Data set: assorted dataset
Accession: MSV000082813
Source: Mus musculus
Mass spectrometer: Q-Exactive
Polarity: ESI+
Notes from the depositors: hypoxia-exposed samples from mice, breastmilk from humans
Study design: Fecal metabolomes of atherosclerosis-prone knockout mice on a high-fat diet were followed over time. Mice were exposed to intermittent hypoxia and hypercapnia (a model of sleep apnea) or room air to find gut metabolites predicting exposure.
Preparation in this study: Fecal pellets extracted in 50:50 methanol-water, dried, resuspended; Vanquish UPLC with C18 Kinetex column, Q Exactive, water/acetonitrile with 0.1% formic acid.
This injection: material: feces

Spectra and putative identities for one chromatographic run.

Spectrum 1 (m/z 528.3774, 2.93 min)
70.0655	10	C4H8N+
72.0811	48	C4H10N+
84.0810	6	C5H10N+
86.0966	100	C5H12N+
87.0999	6
110.0716	5	C5H8N3+
116.0710	4	C5H10NO2+
120.0811	8	C8H10N+
133.0613	5	C4H9N2O3+
136.0764	5	C8H10NO+
157.1338	61	C8H17N2O+
158.1370	7
185.1292	95	C9H17N2O2+
185.1655	33	C10H21N2O+
186.1324	9
213.1603	22	C11H21N2O2+
239.1758	10	C13H23N2O2+
244.0930	5	C9H14N3O5+
245.1863	15	C12H25N2O3+
284.1972	55	C14H26N3O3+
285.2008	9
397.2819	6	C20H37N4O4+
ID: Likely formula C26H49N5O6 ([M+H]+, ion C26H50N5O6+). Likely class: Carboxylic acids and derivatives.

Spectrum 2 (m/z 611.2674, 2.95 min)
70.0655	7	C4H8N+
72.0811	5	C4H10N+
86.0966	19	C5H12N+
119.0860	5	C9H11+
123.0808	6	C8H11O+
126.0224	65	C2H8NO3S+
133.1017	7	C10H13+
149.0965	5	C10H13O+
157.1338	8	C8H17N2O+
208.0644	14	C7H14NO4S+
211.1487	10	C16H19+
225.1642	9	C17H21+
229.1591	17	C16H21O+
243.1747	20	C17H23O+
335.2374	22
336.2407	6
353.2479	48
354.2513	12
478.2628	100
479.2662	34
496.2734	10
514.2847	5	C26H44NO7S+ (H3NO3S lost)
ID: Likely formula C26H43NO10S2 ([M+NH4]+, ion C26H47N2O10S2+). Likely class: Steroids and steroid derivatives.
Possible structures for C26H43NO10S2 [M+NH4]+ (probability): Taurocholenate sulfate, CC(C=CC(=O)NCCS(=O)(=O)O)C1CCC2C3C(O)CC4CC(OS(=O)(=O)O)CCC4(C)C3CC(O)C12C (0.10) | CC(CCC(=O)NCCS(=O)(=O)O)C1CCC2C3C(OS(=O)(=O)O)CC4CC(=O)CCC4(C)C3CC(O)C12C (in silico) (0.07) | CC(CCC(=O)NCCS(=O)(=O)O)C1CCC2C3C(O)CC4CC(=O)CCC4(C)C3CC(OS(=O)(=O)O)C12C (in silico) (0.04) | something else (0.79)

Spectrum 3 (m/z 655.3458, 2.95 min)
70.0655	7	C4H8N+
72.0811	9	C4H10N+
84.0446	5	C4H6NO+
86.0966	38	C5H12N+
101.0712	7	C4H9N2O+
120.0812	100	C8H10N+
121.0845	8
136.0763	5	C8H10NO+
165.1026	32	C9H13N2O+
166.0867	5	C9H12NO2+
169.1340	4	C9H17N2O+
187.1448	33	C9H19N2O2+
212.1036	6	C9H14N3O3+
215.1394	19	C10H19N2O3+
242.0813	6	C14H12NO3+
259.1080	12	C14H15N2O3+
276.1346	34	C14H18N3O3+
277.1381	7
359.1718	15
360.1754	4
377.1824	13	C18H25N4O5+
472.2557	5	C24H34N5O5+
ID: Likely formula C33H46N6O8 ([M+H]+, ion C33H47N6O8+). Likely class: Carboxylic acids and derivatives.

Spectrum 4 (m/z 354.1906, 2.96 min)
69.0702	16	C5H9+
74.0716	33
81.0701	15	C6H9+
86.0966	90	C5H12N+
93.0700	12	C7H9+
95.0857	15	C7H11+
107.0858	13	C8H11+
109.1015	18	C8H13+
111.0808	14	C7H11O+
117.0702	19	C9H9+
119.0860	19	C9H11+
123.1172	17	C9H15+
128.1074	16	C7H14NO+
135.0810	28	C9H11O+
159.0807	13	C11H11O+
163.0755	23	C10H11O2+
177.0915	16	C11H13O2+
181.0864	23	C10H13O3+
205.0865	100	C12H13O3+
206.0898	13
290.1754	60	C17H24NO3+ (CH2O2 + H2O lost)
308.1858	37	C17H26NO4+ (CH2O2 lost)
ID: Likely formula C18H27NO6 ([M+H]+, ion C18H28NO6+). Likely class: Carboxylic acids and derivatives.
Possible structures for C18H27NO6 [M+H]+ (probability): CCC(C)C(NC(=O)CC1CCC(=O)C1CC=CCC(=O)O)C(=O)O (0.48) | something else (0.52)

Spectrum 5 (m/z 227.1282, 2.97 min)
67.0546	28	C5H7+
81.0701	15	C6H9+
83.0494	26	C5H7O+
93.0701	19	C7H9+
107.0858	16	C8H11+
109.1015	16	C8H13+
111.0443	100	C6H7O2+
111.0807	33	C7H11O+
116.9520	13
121.1016	28	C9H13+
135.1173	32	C10H15+ (C2H4O4 lost)
145.1017	23	C11H13+ (CH6O4 lost)
147.1172	12	C11H15+ (CH4O4 lost)
153.1277	63	C10H17O+ (C2H2O3 lost)
163.1119	70	C11H15O+ (CH2O2 + H2O lost)
163.9405	24
173.0965	13	C12H13O+ (3 H2O lost)
181.1228	82	C11H17O2+ (CH2O2 lost)
181.9512	14
191.1073	43	C12H15O2+ (2 H2O lost)
209.1178	17	C12H17O3+ (H2O lost)
227.1283	25	C12H19O4+ (precursor)
ID: The ion is C12H19O4+.

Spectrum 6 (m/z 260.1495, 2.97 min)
67.0546	6
109.1015	11	C8H13+
111.0443	24	C6H7O2+
111.0807	4	C7H11O+
113.0600	6
119.0860	8	C9H11+
121.1015	5	C9H13+
135.1173	6	C10H15+
145.1017	6	C11H13+
147.1175	5	C11H15+
153.1277	9	C10H17O+
163.1119	33	C11H15O+ (CH7NO4 lost)
165.0913	8
173.0966	7
179.1072	8	C11H15O2+ (CH7NO3 lost)
181.1228	40	C11H17O2+ (CH5NO3 lost)
191.1073	58
197.1181	5
209.1177	20
225.1126	4	C12H17O4+ (H2O + NH3 lost)
227.1281	100
243.1019	5
ID: Level 3: related to the [M+NH4]+ ion of 4-Oxododecanedioic acid, O=C(O)CCCCCCCC(=O)CCC(=O)O, with -H2 (-2.0157 Da). Formula C12H18O5, [M+NH4]+. The formula is firmer than the structure.

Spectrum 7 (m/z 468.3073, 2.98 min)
86.0966	5	C5H12N+
110.0716	78	C5H8N3+
111.0749	5
156.0770	100	C6H10N3O2+
157.0801	6
344.1733	17
345.1776	4
468.3073	41	C24H42N3O6+ (precursor)
ID: Likely formula C24H41N3O6 ([M+H]+, ion C24H42N3O6+). Likely class: Carboxylic acids and derivatives.

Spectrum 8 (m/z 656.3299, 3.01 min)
74.0603	7	C3H8NO+
84.0446	5	C4H6NO+
86.0966	34	C5H12N+
102.0552	7	C4H8NO2+
120.0812	100	C8H10N+
121.0845	9
166.0865	8	C9H12NO2+
169.1339	6	C9H17N2O+
186.0920	8	C12H12NO+
187.1447	59	C9H19N2O2+
188.1484	6
213.0876	10	C9H13N2O4+
215.1393	27	C10H19N2O3+
249.1237	40	C13H17N2O3+
250.1272	6
277.1186	44	C14H17N2O4+
278.1221	7
279.1706	6	C15H23N2O3+
360.1558	26	C18H22N3O5+
361.1592	5
378.1664	22	C18H24N3O6+
473.2400	5	C24H33N4O6+
ID: Likely formula C33H45N5O9 ([M+H]+, ion C33H46N5O9+). Likely class: Carboxylic acids and derivatives.
Possible structures for C33H45N5O9 [M+H]+ (probability): CCC(C)C(NC(=O)C(NC(=O)C(CCC(=O)O)NC(=O)C(N)Cc1ccccc1)C(C)O)C(=O)NC(Cc1ccccc1)C(=O)O (in silico) (0.07) | CC(C)CC(NC(=O)C(NC(=O)C(CCC(=O)O)NC(=O)C(N)Cc1ccccc1)C(C)O)C(=O)NC(Cc1ccccc1)C(=O)O (in silico) (0.06) | something else (0.87)

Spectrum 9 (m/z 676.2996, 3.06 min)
86.0966	4	C5H12N+
102.0552	5	C4H8NO2+
120.0812	100	C8H10N+
121.0845	9
166.0867	8	C9H12NO2+
186.0921	5	C12H12NO+
207.1134	36	C11H15N2O2+
208.1169	4
235.1080	15	C12H15N2O3+
249.1237	20	C13H17N2O3+
277.1187	19	C14H17N2O4+
313.1551	5	C18H21N2O3+
346.1401	8	C17H20N3O5+
364.1507	8	C17H22N3O6+
ID: Likely formula C35H41N5O9 ([M+H]+, ion C35H42N5O9+). Likely class: Carboxylic acids and derivatives.
Possible structures for C35H41N5O9 [M+H]+ (probability): NC(Cc1ccccc1)C(=O)NC(CCC(=O)O)C(=O)NC(CO)C(=O)NC(Cc1ccccc1)C(=O)NC(Cc1ccccc1)C(=O)O (in silico) (0.19) | NC(CO)C(=O)NC(Cc1ccccc1)C(=O)NC(CCC(=O)O)C(=O)NC(Cc1ccccc1)C(=O)NC(Cc1ccccc1)C(=O)O (in silico) (0.03) | something else (0.78)

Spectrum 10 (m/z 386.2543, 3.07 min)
67.0546	41	C5H7+
69.0702	36	C5H9+
81.0701	59	C6H9+
86.0966	47
91.0543	41	C7H7+
93.0700	51	C7H9+
95.0857	54	C7H11+
105.0702	51	C8H9+
107.0858	100	C8H11+
109.1015	43	C8H13+
119.0859	41	C9H11+
121.1015	48	C9H13+
131.0861	44	C10H11+
133.1016	41	C10H13+
135.0809	43	C9H11O+
147.0808	55	C10H11O+
147.1172	38	C11H15+
149.0966	42	C10H13O+
153.0912	38	C9H13O2+
275.1643	55	C17H23O3+
315.1955	87	C20H27O3+ (H9NO3 lost)
333.2061	45	C20H29O4+ (2 H2O + NH3 lost)
ID: The ion is C20H36NO6+.

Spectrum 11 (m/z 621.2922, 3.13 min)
86.0966	28	C5H12N+
140.0712	82	C7H10NO2+
146.0605	18	C9H8NO+
148.0761	79	C9H10NO+
164.0707	63	C9H10NO2+
166.0866	99	C9H12NO2+
287.1393	65	C16H19N2O3+
291.1706	21	C16H23N2O3+
297.1237	45	C17H17N2O3+
311.1393	100	C18H19N2O3+
312.1447	33
313.1550	91	C18H21N2O3+
314.1589	20
337.1187	52	C19H17N2O4+
338.1254	26	C16H20NO7+
339.1342	60	C19H19N2O4+
436.2235	29	C25H30N3O4+
452.2184	72	C25H30N3O5+
453.2224	24
462.2028	49	C26H28N3O5+
463.2062	18
603.2821	17	C33H39N4O7+ (H2O lost)
ID: Likely formula C33H40N4O8 ([M+H]+, ion C33H41N4O8+). Likely class: Tetrapyrroles and derivatives.

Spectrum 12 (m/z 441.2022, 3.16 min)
145.0288	23	C9H5O2+
177.0551	100	C10H9O3+ feruloyl acylium
178.0584	11
265.1549	25	C14H21N2O3+ from *NCCCCNC(=O)C=Cc1ccc(O)c(OC)c1
266.1584	4
ID: Neutral formula C24H28N2O6 ([M+H]+); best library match Diferuloyl putrescine, SMILES C(=CC(=O)NCCCCNC(=O)C=Cc1ccc(O)c(OC)c1)c1ccc(O)c(OC)c1. Stereochemistry is not determined. (Benzenoids / Phenols)

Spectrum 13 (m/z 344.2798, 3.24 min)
57.0704	28	C4H9+
60.0449	16	C2H6NO+
67.0546	11	C5H7+
69.0702	15	C5H9+
81.0701	18	C6H9+
82.0653	59	C5H8N+
83.0857	13	C6H11+
91.0543	11	C7H7+
93.0700	19	C7H9+
94.0653	18	C6H8N+
95.0857	13	C7H11+
97.1014	18	C7H13+
107.0858	11	C8H11+
109.1015	11	C8H13+
110.0603	12	C6H8NO+
112.0760	15	C6H10NO+
119.0859	12	C9H11+
127.1122	10	C8H15O+
181.1592	11	C12H21O+
290.2481	17	C19H32NO+ (3 H2O lost)
308.2587	100	C19H34NO2+ (2 H2O lost)
309.2621	24
ID: The ion is C19H38NO4+.

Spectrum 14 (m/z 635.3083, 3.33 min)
70.0655	21	C4H8N+
86.0966	30	C5H12N+
140.0712	37	C7H10NO2+
148.0043	17
148.0761	20	C9H10NO+
166.0865	36	C9H12NO2+
279.1127	24	C17H15N2O2+
287.1390	16	C16H19N2O3+
297.1237	70	C17H17N2O3+
298.1289	19
309.1239	23	C18H17N2O3+
310.1304	17	C15H20NO6+
337.1187	93	C19H17N2O4+
338.1256	51	C16H20NO7+
339.1343	100	C19H19N2O4+
340.1380	24
369.1452	18	C20H21N2O5+
371.1606	34	C20H23N2O5+
462.2028	78	C26H28N3O5+
463.2054	28
478.1979	21	C26H28N3O6+
603.2824	28	C33H39N4O7+ (CH4O lost)
ID: Likely formula C34H42N4O8 ([M+H]+, ion C34H43N4O8+). Likely class: Tetrapyrroles and derivatives.
Possible structures for C34H42N4O8 [M+H]+ (probability): CCC1=C(C)C(Cc2[nH]c(C3c4[nH]c(CC5NC(=O)C(C)=C5CCO)c(C)c4C(=O)C3C(=O)OC)c(CCC(=O)O)c2C)NC1=O (in silico) (0.12) | something else (0.88)

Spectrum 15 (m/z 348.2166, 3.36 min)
81.0701	8	C6H9+
84.0810	8
93.0700	6	C7H9+
95.0856	13	C7H11+
107.0858	9	C8H11+
109.1015	6	C8H13+
119.0859	6	C9H11+
133.1017	6	C10H13+
201.0920	11	C13H13O2+
202.0953	8
209.1329	9
211.1124	28
249.1641	12	C19H21+ (CH9NO4 lost)
267.1746	100	C19H23O+ (CH7NO3 lost)
268.1780	26
285.1852	29	C19H25O2+ (CH5NO2 lost)
286.1888	6
295.1688	5
313.1800	17	C20H25O3+ (H2O + NH3 lost)
330.1788	6
331.1908	34	C20H27O4+ (NH3 lost)
332.1941	8
ID: Likely formula C20H26O4 ([M+NH4]+, ion C20H30NO4+).
Possible structures for C20H26O4 [M+NH4]+ (probability): 15-Hydroxy-7-oxodehydroabietic acid, CC(C)(O)c1ccc2c(c1)C(=O)CC1C(C)(C(=O)O)CCCC21C (0.12) | C=C1C(=O)C23CCC4C(C)(C(=O)O)CCCC4(C)C2=CCC1(O)C3 (0.05) | C=C1C(=O)C23CCC4C5(C)CCCC4(OC5=O)C2(C)CCC1(O)C3 (0.04) | something else (0.79)

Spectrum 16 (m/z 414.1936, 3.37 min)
69.0703	9	C5H9+
81.0701	12	C6H9+
84.0810	11	C5H10N+
86.0602	11	C4H8NO+
86.0966	11	C5H12N+
93.0700	8	C7H9+
95.0856	11	C7H11+
102.0915	13	C5H12NO+
104.0708	10	C4H10NO2+
105.0702	10	C8H9+
107.0859	10	C8H11+
109.1015	8	C8H13+
126.0224	41	C2H8NO3S+
139.1123	8	C9H15O+
151.0757	100	C9H11O2+
151.1121	7	C10H15O+
152.0789	9
163.0754	8	C10H11O2+
191.1072	18	C12H15O2+
264.1268	16	C11H22NO4S+
276.1266	10	C12H22NO4S+
288.1236	11
ID: Likely formula C20H31NO6S ([M+H]+, ion C20H32NO6S+).
Possible structures for C20H31NO6S [M+H]+ (probability): Cc1c(O)cc2c(c1C)OC(C)(CCCC(C)C(=O)NCCS(=O)(=O)O)CC2 (in silico) (0.21) | something else (0.79)

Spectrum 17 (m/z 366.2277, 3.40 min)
81.0702	5	C6H9+
93.0701	5	C7H9+
95.0857	8	C7H11+
209.1331	11
211.1124	25
212.1157	5
249.1639	7	C19H21+
267.1747	100	C19H23O+ (CH9NO4 lost)
268.1780	24
285.1853	31	C19H25O2+ (CH7NO3 lost)
286.1883	7
295.1703	5	C20H23O2+ (H9NO3 lost)
313.1801	21	C20H25O3+ (2 H2O + NH3 lost)
314.1840	5
331.1908	58	C20H27O4+ (H2O + NH3 lost)
332.1942	15
349.1995	5
ID: Likely formula C20H28O5 ([M+NH4]+, ion C20H32NO5+).

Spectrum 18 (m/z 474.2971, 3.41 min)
67.0546	8	C5H7+
72.0811	8	C4H10N+
81.0702	11	C6H9+
84.0811	11	C5H10N+
86.0966	16	C5H12N+
93.0700	10	C7H9+
95.0605	15	C5H7N2+
95.0856	14	C7H11+
105.0703	8	C8H9+
107.0858	14	C8H11+
109.1015	8	C8H13+
110.0716	99	C5H8N3+
112.0872	9	C5H10N3+
119.0858	10	C9H11+
120.0812	7	C8H10N+
121.1016	10	C9H13+
133.1017	9	C10H13+
150.0587	9
156.0770	39	C6H10N3O2+
159.1171	7	C12H15+
428.2917	25	C25H38N3O3+ (CH2O2 lost)
474.2970	100	C26H40N3O5+ (precursor)
ID: The ion is C26H40N3O5+.

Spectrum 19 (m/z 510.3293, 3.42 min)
67.0546	20	C5H7+
71.0859	21	C5H11+
81.0701	36	C6H9+
85.0286	22	C4H5O2+
86.0966	31
95.0856	22	C7H11+
97.1014	34	C7H13+
99.0806	30	C6H11O+
107.0858	28	C8H11+
109.1015	25	C8H13+
125.0966	37	C8H13O+
127.0394	33	C6H7O3+
133.1015	23	C10H13+
135.1174	23	C10H15+
151.1121	31	C10H15O+
161.1327	25	C12H17+
173.1176	26	C9H17O3+
177.1277	22	C12H17O+
189.1127	51	C9H17O4+
195.1387	39	C12H19O2+
277.2165	100	C18H29O2+
295.2270	34
ID: The ion is C24H48NO10+.

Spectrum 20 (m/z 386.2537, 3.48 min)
67.0546	73	C5H7+
69.0703	41	C5H9+
79.0545	57	C6H7+
81.0701	100	C6H9+
91.0544	63	C7H7+
93.0701	100	C7H9+
95.0857	76	C7H11+
97.0650	46	C6H9O+
105.0702	85	C8H9+
107.0858	70	C8H11+
109.0651	60	C7H9O+
109.1014	52	C8H13+
117.0702	82	C9H9+
119.0860	84	C9H11+
121.0652	46	C8H9O+
121.1016	52	C9H13+
131.0862	43	C10H11+
133.1017	92	C10H13+
137.0604	39	C8H9O2+
145.1016	41	C11H13+
147.1172	56	C11H15+
159.1171	49	C12H15+
ID: The ion is C20H36NO6+.

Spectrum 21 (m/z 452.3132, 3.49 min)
69.0703	5	C5H9+
70.0655	4	C4H8N+
81.0701	8	C6H9+
84.0810	11	C5H10N+
86.0966	6	C5H12N+
93.0701	7	C7H9+
95.0605	9	C5H7N2+
95.0856	6	C7H11+
105.0703	5	C8H9+
107.0858	7	C8H11+
109.1014	5	C8H13+
110.0716	62	C5H8N3+
112.0873	4	C5H10N3+
119.0860	4	C9H11+
121.1018	5	C9H13+
133.1017	5	C10H13+
147.1172	4	C11H15+
156.0770	36	C6H10N3O2+
159.1171	4	C12H15+
406.3067	19	C23H40N3O3+ (CH2O2 lost)
407.3112	4
452.3126	100	C24H42N3O5+ (precursor)
ID: Best ion formula, uncertain: C24H42N3O5+.
Possible structures for C24H41N3O5 [M+H]+ (probability): O=C(O)CCCCCCCCCCCCCCCCC(=O)NC(Cc1cnc[nH]1)C(=O)O (in silico) (0.11) | something else (0.89)

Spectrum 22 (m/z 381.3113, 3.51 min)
67.0546	15	C5H7+
69.0702	11	C5H9+
72.0811	100	C4H10N+
74.0717	11
81.0701	21	C6H9+
84.0810	14	C5H10N+
86.0966	12	C5H12N+
89.1075	58	C4H13N2+
91.0544	12	C7H7+
93.0701	23	C7H9+
95.0856	26	C7H11+
105.0700	17	C8H9+
107.0858	15	C8H11+
109.1016	15	C8H13+
114.0667	21
121.0653	29	C8H9O+
121.1016	12	C9H13+
131.0861	12	C10H11+
133.1015	16	C10H13+
145.1016	13	C11H13+
363.3006	41	C22H39N2O2+ (H2O lost)
381.3105	36	C22H41N2O3+ (precursor)
ID: Best ion formula, uncertain: C22H41N2O3+.

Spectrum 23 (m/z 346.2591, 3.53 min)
67.0546	34	C5H7+
69.0702	20	C5H9+
81.0701	38	C6H9+
93.0701	28	C7H9+
95.0857	31	C7H11+
97.1014	19	C7H13+
107.0858	36	C8H11+
109.1015	46	C8H13+
119.0860	17	C9H11+
121.1016	22	C9H13+
125.0966	19	C8H13O+
133.1017	22	C10H13+
135.1174	18	C10H15+
149.1328	20	C11H17+
155.1070	34	C9H15O2+
159.1170	19	C12H15+
173.1178	100	C9H17O3+
189.1128	17	C9H17O4+
195.1389	34
213.1490	17	C12H21O3+
275.2009	62	C18H27O2+ (H9NO3 lost)
276.2044	16
ID: Likely formula C18H32O5 ([M+NH4]+, ion C18H36NO5+). Likely class: Fatty Acyls.

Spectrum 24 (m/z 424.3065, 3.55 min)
81.0700	11	C6H9+
93.0701	9	C7H9+
95.0856	11	C7H11+
105.0702	7	C8H9+
107.0858	11	C8H11+
114.0665	23
121.1015	10	C9H13+
133.1017	9	C10H13+
145.1017	13	C11H13+
147.1175	8	C11H15+
157.1014	9	C12H13+
159.1168	12	C12H15+
173.1329	8	C13H17+
197.1331	7	C15H17+
213.1644	8	C16H21+
245.1537	7
335.2373	14	C24H31O+ (H11NO4 lost)
353.2479	62	C24H33O2+ (H9NO3 lost)
354.2513	15
371.2584	100	C24H35O3+ (2 H2O + NH3 lost)
372.2619	35
389.2690	22	C24H37O4+ (H2O + NH3 lost)
ID: Likely formula C24H38O5 ([M+NH4]+, ion C24H42NO5+). Likely class: Steroids and steroid derivatives.
Possible structures for C24H38O5 [M+NH4]+ (probability): 3-alpha-7-beta-12-keto, CC(CCC(=O)O)C1CCC2C3C(O)CC4CC(O)CCC4(C)C3CC(=O)C12C (0.37) | CC(CCC(=O)O)C1CCC2C3CCC4CC(O)CC(=O)C4(C)C3CC(O)C12C (0.09) | 3alpha,9alpha-Dihydroxy-11-oxo-5beta-cholan-24-oic Acid, CC(CCC(=O)O)C1CCC2C3CCC4CC(O)CCC4(C)C3(O)C(=O)CC12C (0.04) | CC(CCC(=O)O)C1CCC2C3C(=O)C(O)C4CC(O)CCC4(C)C3CCC12C (0.04) | something else (0.46)

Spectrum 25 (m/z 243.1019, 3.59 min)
105.0702	11	C8H9+
107.0494	60	C7H7O+ hydroxybenzyl
108.0527	5
123.0445	100	C7H7O2+
124.0479	8
133.0654	91	C9H9O+
134.0686	11
149.0602	4	C9H9O2+ from *C1COc2cc(O)ccc2C1
182.1911	9
202.0330	8
216.0482	47
243.1019	10	C15H15O3+ (precursor)
ID: C15H14O3, seen as [M+H]+. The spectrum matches Equol, Oc1ccc(C2COc3cc(O)ccc3C2)cc1 (MSI level 2).
